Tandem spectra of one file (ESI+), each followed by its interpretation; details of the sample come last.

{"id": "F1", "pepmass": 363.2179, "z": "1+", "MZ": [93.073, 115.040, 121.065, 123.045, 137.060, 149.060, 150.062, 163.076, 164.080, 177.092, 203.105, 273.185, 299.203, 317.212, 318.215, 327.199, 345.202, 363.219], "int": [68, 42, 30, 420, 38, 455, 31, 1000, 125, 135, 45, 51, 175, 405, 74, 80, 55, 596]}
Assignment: Composition C21H31O5+; not identified further. Eluted at 285 s.
Peak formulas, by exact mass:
  m/z 115.040 C5H7O3+
  m/z 123.045 C7H7O2+
  m/z 149.060 C9H9O2+
  m/z 163.076 C10H11O2+
  m/z 177.092 C11H13O2+
  m/z 273.185 C18H25O2+ loss of C3H6O3
  m/z 299.203 C20H27O2+ loss of CH2O2 + H2O
  m/z 317.212 C20H29O3+ loss of CH2O2
  m/z 327.199 C21H27O3+ loss of 2 H2O
  m/z 363.219 C21H31O5+ precursor

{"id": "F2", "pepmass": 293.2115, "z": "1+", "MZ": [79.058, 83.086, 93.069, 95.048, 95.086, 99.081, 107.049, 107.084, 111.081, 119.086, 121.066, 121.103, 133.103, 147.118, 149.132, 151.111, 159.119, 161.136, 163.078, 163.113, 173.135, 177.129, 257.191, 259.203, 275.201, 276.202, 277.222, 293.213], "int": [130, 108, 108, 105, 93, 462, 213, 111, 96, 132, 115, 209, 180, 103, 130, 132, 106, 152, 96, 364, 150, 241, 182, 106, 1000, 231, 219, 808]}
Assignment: Composition C18H29O3+; not identified further. Eluted at 289 s.
Peak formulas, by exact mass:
  m/z 83.086 C6H11+
  m/z 95.086 C7H11+
  m/z 99.081 C6H11O+
  m/z 107.049 C7H7O+
  m/z 111.081 C7H11O+
  m/z 119.086 C9H11+
  m/z 121.066 C8H9O+
  m/z 121.103 C9H13+
  m/z 147.118 C11H15+
  m/z 163.113 C11H15O+
  m/z 177.129 C12H17O+
  m/z 257.191 C18H25O+ loss of 2 H2O
  m/z 275.201 C18H27O2+ loss of H2O
  m/z 293.213 C18H29O3+ precursor

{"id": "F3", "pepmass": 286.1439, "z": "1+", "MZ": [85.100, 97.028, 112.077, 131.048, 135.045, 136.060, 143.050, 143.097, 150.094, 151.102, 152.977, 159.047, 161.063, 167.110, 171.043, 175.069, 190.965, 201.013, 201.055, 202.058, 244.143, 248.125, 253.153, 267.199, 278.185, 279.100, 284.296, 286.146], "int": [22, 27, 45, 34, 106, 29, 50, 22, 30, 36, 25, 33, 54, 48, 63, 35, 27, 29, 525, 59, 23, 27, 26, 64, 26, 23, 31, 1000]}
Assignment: Composition C17H20NO3+; not identified further. Likely class: Benzodioxoles. Eluted at 291 s.
Peak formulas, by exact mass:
  m/z 85.100 C6H13+
  m/z 97.028 C5H5O2+
  m/z 112.077 C6H10NO+
  m/z 135.045 C8H7O2+
  m/z 143.050 C10H7O+
  m/z 201.055 C12H9O3+ loss of C5H11N
  m/z 286.146 C17H20NO3+ precursor

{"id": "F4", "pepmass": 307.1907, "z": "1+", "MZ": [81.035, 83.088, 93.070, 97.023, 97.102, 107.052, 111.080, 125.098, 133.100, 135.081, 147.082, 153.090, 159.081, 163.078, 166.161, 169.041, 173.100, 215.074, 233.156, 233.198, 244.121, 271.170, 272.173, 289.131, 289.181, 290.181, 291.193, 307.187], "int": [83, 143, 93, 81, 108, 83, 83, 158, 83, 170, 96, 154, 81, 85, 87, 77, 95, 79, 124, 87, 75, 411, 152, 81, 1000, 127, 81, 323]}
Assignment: Composition C18H27O4+; not identified further. Eluted at 282 s.
Peak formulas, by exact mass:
  m/z 81.035 C5H5O+
  m/z 93.070 C7H9+
  m/z 97.102 C7H13+
  m/z 111.080 C7H11O+
  m/z 125.098 C8H13O+
  m/z 135.081 C9H11O+
  m/z 147.082 C10H11O+
  m/z 159.081 C11H11O+
  m/z 233.156 C15H21O2+ loss of C3H6O2
  m/z 271.170 C18H23O2+ loss of 2 H2O
  m/z 289.181 C18H25O3+ loss of H2O

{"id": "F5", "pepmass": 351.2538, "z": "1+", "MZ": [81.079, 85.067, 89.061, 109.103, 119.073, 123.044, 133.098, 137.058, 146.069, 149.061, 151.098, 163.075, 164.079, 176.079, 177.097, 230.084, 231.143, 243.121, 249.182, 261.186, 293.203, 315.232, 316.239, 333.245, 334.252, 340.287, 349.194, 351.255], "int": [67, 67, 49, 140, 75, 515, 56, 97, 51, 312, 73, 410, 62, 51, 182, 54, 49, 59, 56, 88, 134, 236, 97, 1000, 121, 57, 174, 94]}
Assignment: Composition C21H35O4+; not identified further. Eluted at 293 s.
Peak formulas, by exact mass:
  m/z 123.044 C7H7O2+
  m/z 149.061 C9H9O2+
  m/z 261.186 C17H25O2+ loss of C4H10O2
  m/z 315.232 C21H31O2+ loss of 2 H2O
  m/z 333.245 C21H33O3+ loss of H2O
  m/z 334.252 C21H34O3+•
  m/z 351.255 C21H35O4+ precursor

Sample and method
Instrument: maXis
Run type: blank
Dataset: Danone fermentation study
